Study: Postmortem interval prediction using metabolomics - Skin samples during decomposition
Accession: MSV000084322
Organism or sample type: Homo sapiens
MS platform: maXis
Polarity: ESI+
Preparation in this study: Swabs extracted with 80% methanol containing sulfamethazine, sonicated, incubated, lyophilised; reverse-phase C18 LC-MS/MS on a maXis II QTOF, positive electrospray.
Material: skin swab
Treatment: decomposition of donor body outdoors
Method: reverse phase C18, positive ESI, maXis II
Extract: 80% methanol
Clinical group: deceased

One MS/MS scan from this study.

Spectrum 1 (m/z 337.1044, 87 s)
{118.100 3, 183.102 15 [C10H15O3+], 270.151 5, 337.108 100 [precursor]}
ID: C18H18O5, seen as [M+Na]+; assigned to Diethylene glycol dibenzoate, O=C(OCCOCCOC(=O)c1ccccc1)c1ccccc1. Class: Benzene and substituted derivatives. This ion alone may not settle the call.
